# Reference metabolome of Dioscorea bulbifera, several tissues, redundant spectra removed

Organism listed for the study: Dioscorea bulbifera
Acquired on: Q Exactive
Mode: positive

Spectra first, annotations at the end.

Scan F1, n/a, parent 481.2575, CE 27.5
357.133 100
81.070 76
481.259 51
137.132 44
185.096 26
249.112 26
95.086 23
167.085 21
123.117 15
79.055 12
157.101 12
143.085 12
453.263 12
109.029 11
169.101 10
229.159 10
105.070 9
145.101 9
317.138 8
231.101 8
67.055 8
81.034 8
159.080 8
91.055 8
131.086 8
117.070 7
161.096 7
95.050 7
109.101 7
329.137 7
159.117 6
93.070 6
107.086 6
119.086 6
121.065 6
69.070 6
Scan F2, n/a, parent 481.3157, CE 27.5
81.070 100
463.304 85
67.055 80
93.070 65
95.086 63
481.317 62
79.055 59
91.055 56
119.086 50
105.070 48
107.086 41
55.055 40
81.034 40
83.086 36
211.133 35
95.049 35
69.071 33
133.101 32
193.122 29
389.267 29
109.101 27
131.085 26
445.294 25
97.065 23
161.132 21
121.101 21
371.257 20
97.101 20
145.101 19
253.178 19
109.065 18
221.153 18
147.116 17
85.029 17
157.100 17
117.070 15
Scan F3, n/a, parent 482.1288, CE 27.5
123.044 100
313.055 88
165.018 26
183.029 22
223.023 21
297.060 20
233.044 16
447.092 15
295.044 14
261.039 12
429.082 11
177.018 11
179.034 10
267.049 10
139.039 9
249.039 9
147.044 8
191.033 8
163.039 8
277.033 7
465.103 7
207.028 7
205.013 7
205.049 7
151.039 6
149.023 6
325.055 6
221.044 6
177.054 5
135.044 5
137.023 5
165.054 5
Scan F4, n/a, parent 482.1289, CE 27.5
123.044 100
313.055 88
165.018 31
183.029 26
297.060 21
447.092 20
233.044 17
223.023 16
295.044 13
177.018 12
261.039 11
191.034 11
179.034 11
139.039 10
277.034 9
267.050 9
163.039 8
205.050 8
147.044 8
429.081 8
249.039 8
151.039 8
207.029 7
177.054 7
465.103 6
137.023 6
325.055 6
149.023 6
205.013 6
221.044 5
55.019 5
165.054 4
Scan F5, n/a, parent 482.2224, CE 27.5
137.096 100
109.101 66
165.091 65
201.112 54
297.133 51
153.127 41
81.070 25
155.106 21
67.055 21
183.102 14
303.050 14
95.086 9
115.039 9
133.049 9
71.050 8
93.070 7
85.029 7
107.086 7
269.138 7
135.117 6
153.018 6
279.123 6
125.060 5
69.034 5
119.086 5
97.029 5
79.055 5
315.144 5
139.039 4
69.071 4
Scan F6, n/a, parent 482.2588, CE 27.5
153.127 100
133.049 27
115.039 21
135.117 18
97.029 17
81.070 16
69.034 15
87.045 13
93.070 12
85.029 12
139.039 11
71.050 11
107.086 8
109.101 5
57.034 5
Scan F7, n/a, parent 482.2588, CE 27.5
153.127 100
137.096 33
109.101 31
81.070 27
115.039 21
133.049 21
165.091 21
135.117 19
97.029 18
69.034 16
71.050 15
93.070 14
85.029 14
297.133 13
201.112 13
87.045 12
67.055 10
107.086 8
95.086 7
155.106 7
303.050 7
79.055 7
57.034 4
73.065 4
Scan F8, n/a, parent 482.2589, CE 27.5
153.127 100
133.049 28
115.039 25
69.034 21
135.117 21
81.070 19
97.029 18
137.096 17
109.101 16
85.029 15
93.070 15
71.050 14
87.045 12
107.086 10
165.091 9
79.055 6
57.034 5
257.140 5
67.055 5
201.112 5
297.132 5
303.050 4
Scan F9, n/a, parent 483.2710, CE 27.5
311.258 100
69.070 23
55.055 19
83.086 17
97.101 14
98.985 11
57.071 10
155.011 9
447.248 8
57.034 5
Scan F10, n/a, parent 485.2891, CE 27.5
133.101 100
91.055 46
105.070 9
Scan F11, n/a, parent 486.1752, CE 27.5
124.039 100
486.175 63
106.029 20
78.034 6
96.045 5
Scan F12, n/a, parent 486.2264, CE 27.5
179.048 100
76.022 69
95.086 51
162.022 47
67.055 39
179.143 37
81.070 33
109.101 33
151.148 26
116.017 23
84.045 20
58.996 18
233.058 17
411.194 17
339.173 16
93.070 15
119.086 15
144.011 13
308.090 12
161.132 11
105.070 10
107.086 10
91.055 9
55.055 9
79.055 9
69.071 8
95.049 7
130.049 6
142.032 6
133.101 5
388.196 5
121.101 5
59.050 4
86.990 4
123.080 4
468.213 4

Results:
F1 (481.2575): Formula only (level 4): ion C29H37O6+; adduct uncertain.
Assigned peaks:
67.055 C5H7+
69.070 C5H9+
79.055 C6H7+
81.034 C5H5O+
81.070 C6H9+
91.055 C7H7+
93.070 C7H9+
95.050 C6H7O+
95.086 C7H11+
105.070 C8H9+
107.086 C8H11+
109.029 C6H5O2+
109.101 C8H13+
117.070 C9H9+
119.086 C9H11+
121.065 C8H9O+
123.117 C9H15+
131.086 C10H11+
137.132 C10H17+
143.085 C11H11+
145.101 C11H13+
157.101 C12H13+
159.080 C11H11O+
159.117 C12H15+
161.096 C11H13O+
167.085 C13H11+
169.101 C13H13+
185.096 C13H13O+
229.159 C16H21O+
231.101 C14H15O3+
249.112 C14H17O4+
317.138 C18H21O5+
329.137 C19H21O5+
357.133 C20H21O6+
453.263 C28H37O5+
481.259 precursor
F2 (481.3157): The ion is C27H45O7+. (p = 0.99).
Assigned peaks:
55.055 C4H7+
67.055 C5H7+
69.071 C5H9+
79.055 C6H7+
81.034 C5H5O+
81.070 C6H9+
83.086 C6H11+
85.029 C4H5O2+
91.055 C7H7+
93.070 C7H9+
95.049 C6H7O+
95.086 C7H11+
97.065 C6H9O+
97.101 C7H13+
105.070 C8H9+
107.086 C8H11+
109.065 C7H9O+
109.101 C8H13+
117.070 C9H9+
119.086 C9H11+
121.101 C9H13+
131.085 C10H11+
133.101 C10H13+
145.101 C11H13+
147.116 C11H15+
157.100 C12H13+
161.132 C12H17+
193.122 C12H17O2+
211.133 C12H19O3+
221.153 C14H21O2+
371.257 C24H35O3+
389.267 C24H37O4+
445.294 C27H41O5+
463.304 C27H43O6+
481.317 precursor
F3 (482.1288): Likely formula C21H20O12 ([M+NH4]+, ion C21H24NO12+). Likely class: Flavonoids.
Assigned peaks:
123.044 C7H7O2+
135.044 C8H7O2+
137.023 C7H5O3+
139.039 C7H7O3+
147.044 C9H7O2+
149.023 C8H5O3+
151.039 C8H7O3+
163.039 C9H7O3+
165.018 C8H5O4+
165.054 C9H9O3+
177.018 C9H5O4+
177.054 C10H9O3+
179.034 C9H7O4+
183.029 C8H7O5+
191.033 C10H7O4+
205.049 C11H9O4+
207.028 C10H7O5+
221.044 C11H9O5+
223.023 C10H7O6+
233.044 C12H9O5+
249.039 C12H9O6+
261.039 C13H9O6+
267.049 C12H11O7+
277.033 C13H9O7+
295.044 C13H11O8+
297.060 C13H13O8+
313.055 C13H13O9+
325.055 C14H13O9+
429.082 C21H17O10+
447.092 C21H19O11+
465.103 C21H21O12+
F4 (482.1289): Likely formula C21H20O12 ([M+NH4]+, ion C21H24NO12+). Likely class: Flavonoids.
Assigned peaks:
55.019 C3H3O+
123.044 C7H7O2+
137.023 C7H5O3+
139.039 C7H7O3+
147.044 C9H7O2+
149.023 C8H5O3+
151.039 C8H7O3+
163.039 C9H7O3+
165.018 C8H5O4+
165.054 C9H9O3+
177.018 C9H5O4+
177.054 C10H9O3+
179.034 C9H7O4+
183.029 C8H7O5+
191.034 C10H7O4+
205.050 C11H9O4+
207.029 C10H7O5+
221.044 C11H9O5+
223.023 C10H7O6+
233.044 C12H9O5+
249.039 C12H9O6+
261.039 C13H9O6+
267.050 C12H11O7+
277.034 C13H9O7+
295.044 C13H11O8+
297.060 C13H13O8+
313.055 C13H13O9+
325.055 C14H13O9+
429.081 C21H17O10+
447.092 C21H19O11+
465.103 C21H21O12+
F5 (482.2224): Likely formula C20H32O12 ([M+NH4]+, ion C20H36NO12+). (p = 0.96).
Assigned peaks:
67.055 C5H7+
69.034 C4H5O+
69.071 C5H9+
71.050 C4H7O+
79.055 C6H7+
81.070 C6H9+
85.029 C4H5O2+
93.070 C7H9+
95.086 C7H11+
97.029 C5H5O2+
107.086 C8H11+
109.101 C8H13+
115.039 C5H7O3+
119.086 C9H11+
125.060 C7H9O2+
133.049 C5H9O4+
135.117 C10H15+
137.096 C9H13O+
139.039 C7H7O3+
153.018 C7H5O4+
153.127 C10H17O+
155.106 C9H15O2+
165.091 C10H13O2+
183.102 C10H15O3+
201.112 C10H17O4+
269.138 C14H21O5+
315.144 C15H23O7+
F6 (482.2588): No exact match. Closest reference: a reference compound, CC(O)C=CC1C(C)CC(OC2OC(COC3OCC(O)(CO)C3O)C(O)C(O)C2O)CC1(C)C ([M+NH4]+ 524.3065), shifted by -42.0470 (-C3H6). (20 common, 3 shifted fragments) Likely C21H36O11, observed as [M+NH4]+. The link is tentative.
Assigned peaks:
57.034 C3H5O+
69.034 C4H5O+
81.070 C6H9+
85.029 C4H5O2+
87.045 C4H7O2+
93.070 C7H9+
97.029 C5H5O2+
107.086 C8H11+
109.101 C8H13+
115.039 C5H7O3+
133.049 C5H9O4+
135.117 C10H15+
153.127 C10H17O+
F7 (482.2588): Likely formula C21H36O11 ([M+NH4]+, ion C21H40NO11+).
Assigned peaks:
57.034 C3H5O+
67.055 C5H7+
69.034 C4H5O+
71.050 C4H7O+
73.065 C4H9O+
79.055 C6H7+
81.070 C6H9+
85.029 C4H5O2+
87.045 C4H7O2+
93.070 C7H9+
95.086 C7H11+
97.029 C5H5O2+
107.086 C8H11+
109.101 C8H13+
115.039 C5H7O3+
133.049 C5H9O4+
135.117 C10H15+
137.096 C9H13O+
153.127 C10H17O+
155.106 C9H15O2+
165.091 C10H13O2+
201.112 C10H17O4+
F8 (482.2589): Likely formula C21H36O11 ([M+NH4]+, ion C21H40NO11+).
Candidates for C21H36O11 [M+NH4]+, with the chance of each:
C=CC1(C)CCC(C(C)(C)OC2OC(COC3OCC(O)(CO)C3O)C(O)C(O)C2O)O1: 13%
CC1(C)C2CCC(O)(COC3OC(COC4OCC(O)(CO)C4O)C(O)C(O)C3O)C1C2: 4%
CC1(C)OC2(C)CCC1CC2OC1OC(COC2OCC(O)(CO)C2O)C(O)C(O)C1O: 4%
Linalool oxide D 3-[apiosyl-(1->6)-glucoside], C=CC1(C)CCC(OC2OC(COC3OCC(O)(CO)C3O)C(O)C(O)C2O)C(C)(C)O1: 4%
not listed: 75%
Assigned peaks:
57.034 C3H5O+
67.055 C5H7+
69.034 C4H5O+
71.050 C4H7O+
79.055 C6H7+
81.070 C6H9+
85.029 C4H5O2+
87.045 C4H7O2+
93.070 C7H9+
97.029 C5H5O2+
107.086 C8H11+
109.101 C8H13+
115.039 C5H7O3+
133.049 C5H9O4+
135.117 C10H15+
137.096 C9H13O+
153.127 C10H17O+
165.091 C10H13O2+
201.112 C10H17O4+
F9 (483.2710): Likely formula C22H43O9P ([M+H]+, ion C22H44O9P+). Likely class: Glycerophospholipids.
Assigned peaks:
55.055 C4H7+
57.034 C3H5O+
57.071 C4H9+
69.070 C5H9+
83.086 C6H11+
97.101 C7H13+
98.985 H4O4P+
155.011 C3H8O5P+
311.258 C19H35O3+
F10 (485.2891): C29H40O6, [M+H]+: CCCc1ccc(C2OC(C(O)CO)C3OC(c4ccc(CCC)cc4)OC(CCC)C3O2)cc1 or an isomer (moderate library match). Belongs to Benzenoids / Benzene and substituted derivatives.
Assigned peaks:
91.055 C7H7+
105.070 C8H9+
133.101 C10H13+
F11 (486.1752): Precursor ion composition C25H28NO9+; no structure assigned.
Assigned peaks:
78.034 C5H4N+
96.045 C5H6NO+
106.029 C6H4NO+
124.039 C6H6NO2+
486.175 precursor
F12 (486.2264): Likely formula C22H35N3O7S ([M+H]+, ion C22H36N3O7S+). Likely class: Carboxylic acids and derivatives. (p = 0.90).
Candidates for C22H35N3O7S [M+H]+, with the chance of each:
CCCCCCCC=CC=CC(=O)NC(CCC(=O)NC(CS)C(=O)NCC(=O)O)C(=O)O (in silico): 11%
CCCCCC=CC=CC(CC=O)SCC(NC(=O)CCC(N)C(=O)O)C(=O)NCC(=O)O (in silico): 3%
not listed: 86%
Assigned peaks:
55.055 C4H7+
58.996 C2H3S+
59.050 C3H7O+
67.055 C5H7+
69.071 C5H9+
76.022 C2H6NS+
79.055 C6H7+
81.070 C6H9+
84.045 C4H6NO+
86.990 C3H3OS+
91.055 C7H7+
93.070 C7H9+
95.049 C6H7O+
95.086 C7H11+
105.070 C8H9+
107.086 C8H11+
109.101 C8H13+
116.017 C4H6NOS+
119.086 C9H11+
121.101 C9H13+
123.080 C8H11O+
130.049 C5H8NO3+
133.101 C10H13+
142.032 C6H8NOS+
144.011 C5H6NO2S+
151.148 C11H19+
161.132 C12H17+
162.022 C5H8NO3S+
179.143 C12H19O+
233.058 C8H13N2O4S+
308.090 C10H18N3O6S+
339.173 C17H27N2O3S+
411.194 C20H31N2O5S+
